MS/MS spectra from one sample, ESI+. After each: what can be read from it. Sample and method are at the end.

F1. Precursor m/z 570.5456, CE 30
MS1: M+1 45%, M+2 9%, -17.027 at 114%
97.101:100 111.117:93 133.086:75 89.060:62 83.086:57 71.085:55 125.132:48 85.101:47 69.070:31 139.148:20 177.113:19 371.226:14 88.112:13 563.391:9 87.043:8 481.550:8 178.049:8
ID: The ion is C35H72NO4+. RT = 1073 s.
Assigned peaks: 139.148 C10H19+; 125.132 C9H17+; 111.117 C8H15+; 97.101 C7H13+; 87.043 C4H7O2+; 85.101 C6H13+; 83.086 C6H11+; 71.085 C5H11+; 69.070 C5H9+

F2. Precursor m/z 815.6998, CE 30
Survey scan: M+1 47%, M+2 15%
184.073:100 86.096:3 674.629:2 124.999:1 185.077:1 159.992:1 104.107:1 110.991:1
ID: Fragments are those of a sphingomyelin. Mass fits SM 42:1;O2, C47H95N2O6P, as [M+H]+. RT = 1074 s.
Assigned peaks: 184.073 C5H15NO4P+

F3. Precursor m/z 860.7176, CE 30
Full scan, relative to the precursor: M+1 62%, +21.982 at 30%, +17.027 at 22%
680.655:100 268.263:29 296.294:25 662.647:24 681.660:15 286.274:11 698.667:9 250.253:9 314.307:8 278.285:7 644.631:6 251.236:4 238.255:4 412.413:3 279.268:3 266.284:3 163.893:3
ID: C49H98NO10+; most likely C49H97NO10 as [M+H]+. No structure assigned. RT = 1080 s.
Assigned peaks: 680.655 C43H86NO4+ loss of C6H12O6; 296.294 C19H38NO+; 286.274 C17H36NO2+; 268.263 C17H34NO+; 250.253 C17H32N+

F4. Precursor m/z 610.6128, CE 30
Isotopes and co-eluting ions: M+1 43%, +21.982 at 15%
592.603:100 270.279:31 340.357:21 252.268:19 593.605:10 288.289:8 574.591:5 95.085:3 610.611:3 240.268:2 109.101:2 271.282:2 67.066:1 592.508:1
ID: C39H80NO3+; most likely C39H79NO3 as [M+H]+. No structure assigned. RT = 1088 s.
Assigned peaks: 610.611 C39H80NO3+ precursor; 592.603 C39H78NO2+ loss of H2O; 574.591 C39H76NO+ loss of 2 H2O; 340.357 C22H46NO+; 288.289 C17H38NO2+; 270.279 C17H36NO+; 252.268 C17H34N+

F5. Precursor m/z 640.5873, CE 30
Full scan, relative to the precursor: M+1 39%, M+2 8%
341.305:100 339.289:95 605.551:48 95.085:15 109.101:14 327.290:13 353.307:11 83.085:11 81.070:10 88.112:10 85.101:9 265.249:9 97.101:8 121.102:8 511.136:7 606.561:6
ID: Level 3: DG 18:0_18:1 | C39H74O5 | [M+NH4]+. Chain lengths come from the fragments; sn-positions and double-bond positions are open. RT = 1088 s.
Assigned peaks: 341.305 C21H41O3+; 339.289 C21H39O3+; 121.102 C9H13+; 109.101 C8H13+; 97.101 C7H13+; 95.085 C7H11+; 88.112 C5H14N+; 85.101 C6H13+; 83.085 C6H11+; 81.070 C6H9+

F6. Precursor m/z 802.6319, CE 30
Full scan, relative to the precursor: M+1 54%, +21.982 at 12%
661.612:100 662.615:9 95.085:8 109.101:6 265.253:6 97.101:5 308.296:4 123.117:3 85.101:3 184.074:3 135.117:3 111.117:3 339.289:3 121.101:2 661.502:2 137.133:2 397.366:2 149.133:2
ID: Level 3: PE 40:1 | C45H88NO8P | [M+H]+. RT = 1090 s.
Assigned peaks: 661.612 C43H81O4+ loss of C2H8NO4P; 265.253 C18H33O+; 109.101 C8H13+; 97.101 C7H13+; 95.085 C7H11+

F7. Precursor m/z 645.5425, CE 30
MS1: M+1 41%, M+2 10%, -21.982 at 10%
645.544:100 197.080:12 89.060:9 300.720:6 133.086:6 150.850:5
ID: Ion formula probably C39H74NaO5+. RT = 1090 s.
Assigned peaks: 645.544 C39H74NaO5+ precursor; 197.080 C10H13O4+

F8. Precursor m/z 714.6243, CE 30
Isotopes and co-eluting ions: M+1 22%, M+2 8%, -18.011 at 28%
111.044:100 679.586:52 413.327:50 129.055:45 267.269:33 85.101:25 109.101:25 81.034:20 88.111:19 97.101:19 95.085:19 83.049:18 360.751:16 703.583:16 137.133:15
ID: C42H84NO7+; most likely C42H80O7 as [M+NH4]+. No structure assigned. RT = 1095 s.
Candidates for C42H80O7 [M+NH4]+, with the chance of each: CCCCCCCCCCCCCCCCCC(=O)OC(CO)C1OCC(O)C1OC(=O)CCCCCCCCCCCCCCCCC (14%); CC(C)CCCCCCCCCCCCCCC(=O)OCC(OC(=O)CCCCCCCCCCCCCCC(C)C)C1OCC(O)C1O (8%); CCCCCCCCCCCCCCCCCC(=O)OCC(OC(=O)CCCCCCCCCCCCCCCCC)C1OCC(O)C1O (8%); CCCCCCCCCCCCCCCCCC(=O)OCC1OCC(O)C(OC(=O)CCCCCCCCCCCCCCCCC)C1O (6%); CCCCCCCCCCCCCCCCCC(=O)OC1CC(CO)OC1(CO)OC(=O)CCCCCCCCCCCCCCCCC (5%); none of these (59%)
Assigned peaks: 679.586 C42H79O6+ loss of H2O + NH3; 267.269 C18H35O+; 137.133 C10H17+; 129.055 C6H9O3+; 111.044 C6H7O2+; 109.101 C8H13+; 97.101 C7H13+; 95.085 C7H11+; 85.101 C6H13+; 83.049 C5H7O+; 81.034 C5H5O+

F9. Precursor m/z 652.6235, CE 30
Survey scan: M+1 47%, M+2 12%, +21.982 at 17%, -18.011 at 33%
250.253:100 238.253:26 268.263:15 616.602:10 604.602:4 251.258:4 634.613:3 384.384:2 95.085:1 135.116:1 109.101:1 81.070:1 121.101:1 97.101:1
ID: C41H82NO4+; most likely C41H81NO4 as [M+H]+. No structure assigned. RT = 1095 s.
Assigned peaks: 616.602 C41H78NO2+ loss of 2 H2O; 604.602 C40H78NO2+ loss of CH4O2; 268.263 C17H34NO+; 250.253 C17H32N+; 238.253 C16H32N+

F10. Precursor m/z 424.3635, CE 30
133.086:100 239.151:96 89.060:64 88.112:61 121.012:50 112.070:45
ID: The ion is C22H50NO6+. RT = 1096 s

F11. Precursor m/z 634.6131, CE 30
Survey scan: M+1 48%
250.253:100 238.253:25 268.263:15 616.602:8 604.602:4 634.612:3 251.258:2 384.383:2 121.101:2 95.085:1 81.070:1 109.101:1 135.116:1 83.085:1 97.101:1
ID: The ion is C41H80NO3+. RT = 1097 s.
Assigned peaks: 634.612 C41H80NO3+ precursor; 616.602 C41H78NO2+ loss of H2O; 268.263 C17H34NO+; 250.253 C17H32N+; 238.253 C16H32N+

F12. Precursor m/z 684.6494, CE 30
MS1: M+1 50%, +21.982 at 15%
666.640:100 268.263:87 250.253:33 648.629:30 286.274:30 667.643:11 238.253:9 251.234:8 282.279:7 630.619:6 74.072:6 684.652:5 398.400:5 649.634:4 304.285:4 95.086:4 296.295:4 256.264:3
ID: C42H86NO5+; most likely C42H85NO5 as [M+H]+. No structure assigned. RT = 1101 s.
Assigned peaks: 684.652 C42H86NO5+ precursor; 666.640 C42H84NO4+ loss of H2O; 648.629 C42H82NO3+ loss of 2 H2O; 398.400 C25H52NO2+; 304.285 C17H38NO3+; 286.274 C17H36NO2+; 282.279 C18H36NO+; 268.263 C17H34NO+; 250.253 C17H32N+; 238.253 C16H32N+; 95.086 C7H11+

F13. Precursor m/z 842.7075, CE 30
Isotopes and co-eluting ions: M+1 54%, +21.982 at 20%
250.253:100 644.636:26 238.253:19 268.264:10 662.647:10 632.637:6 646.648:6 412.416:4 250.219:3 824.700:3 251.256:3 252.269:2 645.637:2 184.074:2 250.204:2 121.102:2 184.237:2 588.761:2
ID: Lipid HexCer 43:1;O3 (C49H95NO9, [M+H]+); chains and positions are not fixed. RT = 1102 s.
Assigned peaks: 646.648 C43H84NO2+ loss of C6H12O7; 268.264 C17H34NO+; 250.253 C17H32N+; 238.253 C16H32N+

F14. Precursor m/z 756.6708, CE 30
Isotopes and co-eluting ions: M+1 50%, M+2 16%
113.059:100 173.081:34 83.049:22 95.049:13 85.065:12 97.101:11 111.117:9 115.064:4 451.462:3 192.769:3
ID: Ion formula probably C45H90NO7+. RT = 1117 s.
Assigned peaks: 173.081 C8H13O4+; 113.059 C6H9O2+; 111.117 C8H15+; 97.101 C7H13+; 95.049 C6H7O+; 85.065 C5H9O+; 83.049 C5H7O+

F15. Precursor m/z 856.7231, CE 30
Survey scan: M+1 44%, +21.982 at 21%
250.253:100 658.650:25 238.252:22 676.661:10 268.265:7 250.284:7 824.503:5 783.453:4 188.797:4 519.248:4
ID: Lipid HexCer 44:1;O3 (C50H97NO9, [M+H]+); chains and positions are not fixed. RT = 1117 s.
Assigned peaks: 658.650 C44H84NO2+ loss of C6H14O7; 250.253 C17H32N+; 238.252 C16H32N+

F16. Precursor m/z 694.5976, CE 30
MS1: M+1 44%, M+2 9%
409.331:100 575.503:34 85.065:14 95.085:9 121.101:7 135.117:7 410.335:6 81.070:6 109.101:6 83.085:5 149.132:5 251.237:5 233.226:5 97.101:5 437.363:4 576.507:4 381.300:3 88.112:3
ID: C42H80NO6+; most likely C42H76O6 as [M+NH4]+. No structure assigned. RT = 1118 s.
Assigned peaks: 575.503 C37H67O4+ loss of C5H13NO2; 409.331 C25H45O4+; 251.237 C17H31O+; 233.226 C17H29+; 149.132 C11H17+; 135.117 C10H15+; 121.101 C9H13+; 109.101 C8H13+; 97.101 C7H13+; 95.085 C7H11+; 85.065 C5H9O+; 83.085 C6H11+; 81.070 C6H9+

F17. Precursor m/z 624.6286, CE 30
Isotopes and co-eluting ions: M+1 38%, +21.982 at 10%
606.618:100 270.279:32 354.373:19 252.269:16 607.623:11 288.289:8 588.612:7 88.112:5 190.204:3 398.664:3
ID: C40H82NO3+; most likely C40H81NO3 as [M+H]+. No structure assigned. RT = 1119 s.
Assigned peaks: 606.618 C40H80NO2+ loss of H2O; 354.373 C23H48NO+; 288.289 C17H38NO2+; 270.279 C17H36NO+; 252.269 C17H34N+; 88.112 C5H14N+

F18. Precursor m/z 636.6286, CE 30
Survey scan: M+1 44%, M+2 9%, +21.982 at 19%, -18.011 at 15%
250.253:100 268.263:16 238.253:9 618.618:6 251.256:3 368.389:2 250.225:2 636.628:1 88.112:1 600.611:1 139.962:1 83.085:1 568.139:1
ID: The ion is C41H82NO3+. Likely class: Sphingolipids. RT = 1123 s.
Assigned peaks: 636.628 C41H82NO3+ precursor; 618.618 C41H80NO2+ loss of H2O; 268.263 C17H34NO+; 250.253 C17H32N+; 238.253 C16H32N+

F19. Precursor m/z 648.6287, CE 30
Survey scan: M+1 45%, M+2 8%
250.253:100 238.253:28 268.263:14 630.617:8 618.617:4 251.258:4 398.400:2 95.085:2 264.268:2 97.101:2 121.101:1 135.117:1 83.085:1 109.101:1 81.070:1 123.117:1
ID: C42H82NO3+; most likely C42H81NO3 as [M+H]+. No structure assigned. RT = 1123 s.
Assigned peaks: 630.617 C42H80NO2+ loss of H2O; 268.263 C17H34NO+; 250.253 C17H32N+; 238.253 C16H32N+

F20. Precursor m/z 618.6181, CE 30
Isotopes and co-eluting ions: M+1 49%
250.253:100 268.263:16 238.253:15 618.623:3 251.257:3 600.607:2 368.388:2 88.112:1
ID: The ion is C41H80NO2+. RT = 1125 s.
Assigned peaks: 618.623 C41H80NO2+ precursor; 268.263 C17H34NO+; 250.253 C17H32N+; 238.253 C16H32N+

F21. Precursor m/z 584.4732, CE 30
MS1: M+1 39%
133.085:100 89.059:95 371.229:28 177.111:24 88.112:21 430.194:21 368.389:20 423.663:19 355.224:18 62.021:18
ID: The ion is C30H66NO9+. Likely class: Organooxygen compounds. RT = 1127 s.
Assigned peaks: 177.111 C8H17O4+; 133.085 C6H13O3+; 89.059 C4H9O2+

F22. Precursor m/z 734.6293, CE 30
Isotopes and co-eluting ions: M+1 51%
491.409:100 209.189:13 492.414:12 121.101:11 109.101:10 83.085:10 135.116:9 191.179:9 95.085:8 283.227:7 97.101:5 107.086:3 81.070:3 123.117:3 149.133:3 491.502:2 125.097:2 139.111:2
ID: Level 3: TG 42:3 | C45H80O6 | [M+NH4]+. Sum composition; the individual chains are not resolved. RT = 1128 s.
Assigned peaks: 491.409 C31H55O4+; 283.227 C17H31O3+; 209.189 C14H25O+; 191.179 C14H23+; 135.116 C10H15+; 121.101 C9H13+; 109.101 C8H13+; 97.101 C7H13+; 95.085 C7H11+; 83.085 C6H11+

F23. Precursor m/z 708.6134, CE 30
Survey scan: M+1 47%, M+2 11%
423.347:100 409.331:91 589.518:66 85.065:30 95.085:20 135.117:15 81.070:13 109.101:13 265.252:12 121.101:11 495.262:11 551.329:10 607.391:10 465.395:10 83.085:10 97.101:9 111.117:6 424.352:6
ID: Ion formula probably C43H82NO6+. RT = 1129 s.
Assigned peaks: 589.518 C38H69O4+ loss of C5H13NO2; 423.347 C26H47O4+; 409.331 C25H45O4+; 265.252 C18H33O+; 135.117 C10H15+; 121.101 C9H13+; 111.117 C8H15+; 109.101 C8H13+; 97.101 C7H13+; 95.085 C7H11+; 85.065 C5H9O+; 83.085 C6H11+; 81.070 C6H9+

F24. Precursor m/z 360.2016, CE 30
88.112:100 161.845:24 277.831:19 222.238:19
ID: The ion is C17H30NO7+. Another ion of the same compound would help confirm this. RT = 1135 s.
Assigned peaks: 88.112 C5H14N+

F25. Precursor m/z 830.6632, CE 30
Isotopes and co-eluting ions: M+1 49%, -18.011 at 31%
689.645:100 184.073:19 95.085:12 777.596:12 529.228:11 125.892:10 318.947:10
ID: The ion is C47H93NO8P+. Likely class: Glycerophospholipids. RT = 1143 s.
Assigned peaks: 689.645 C45H85O4+ loss of C2H8NO4P; 184.073 C5H15NO4P+; 95.085 C7H11+

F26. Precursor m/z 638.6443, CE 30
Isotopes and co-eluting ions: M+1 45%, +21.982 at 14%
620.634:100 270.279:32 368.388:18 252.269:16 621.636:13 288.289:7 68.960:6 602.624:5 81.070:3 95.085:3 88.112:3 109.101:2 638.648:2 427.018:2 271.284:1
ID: C41H84NO3+; most likely C41H83NO3 as [M+H]+. No structure assigned. RT = 1144 s.
Assigned peaks: 638.648 C41H84NO3+ precursor; 620.634 C41H82NO2+ loss of H2O; 602.624 C41H80NO+ loss of 2 H2O; 368.388 C24H50NO+; 288.289 C17H38NO2+; 270.279 C17H36NO+; 252.269 C17H34N+

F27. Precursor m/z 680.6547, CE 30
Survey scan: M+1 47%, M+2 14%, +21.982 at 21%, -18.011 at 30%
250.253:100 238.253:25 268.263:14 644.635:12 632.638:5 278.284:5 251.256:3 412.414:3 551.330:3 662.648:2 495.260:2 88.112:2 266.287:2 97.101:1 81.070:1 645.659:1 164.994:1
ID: C43H86NO4+; most likely C43H85NO4 as [M+H]+. No structure assigned. RT = 1147 s.
Assigned peaks: 644.635 C43H82NO2+ loss of 2 H2O; 278.284 C19H36N+; 268.263 C17H34NO+; 250.253 C17H32N+; 238.253 C16H32N+

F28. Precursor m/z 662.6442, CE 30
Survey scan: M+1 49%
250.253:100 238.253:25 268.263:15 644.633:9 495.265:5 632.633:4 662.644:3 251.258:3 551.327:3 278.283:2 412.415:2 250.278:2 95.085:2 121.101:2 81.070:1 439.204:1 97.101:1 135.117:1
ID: C43H84NO3+; most likely C43H83NO3 as [M+H]+. No structure assigned. RT = 1149 s.
Assigned peaks: 662.644 C43H84NO3+ precursor; 644.633 C43H82NO2+ loss of H2O; 268.263 C17H34NO+; 250.253 C17H32N+; 238.253 C16H32N+

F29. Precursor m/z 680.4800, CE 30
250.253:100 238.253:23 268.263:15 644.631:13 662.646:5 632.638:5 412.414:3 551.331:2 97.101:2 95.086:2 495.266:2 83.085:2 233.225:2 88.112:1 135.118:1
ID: The ion is C42H67NO4P+. Another ion of the same compound would help confirm this. RT = 1150 s.
Assigned peaks: 268.263 C17H34NO+; 250.253 C17H32N+; 238.253 C16H32N+

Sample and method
Sample origin: Caenorhabditis elegans
Acquired on: Thermo Orbitrap ID-X Tribrid
Method: positive mode lipidomics, C18
Medium: NGM plates with OP50, 51 mM NaCl
Time: day 1 adult
Material: whole worms (day 1 adults)
Genotype: osm-8(dr170) mutant
Run details: sample source: C.Elegans tissue
Project: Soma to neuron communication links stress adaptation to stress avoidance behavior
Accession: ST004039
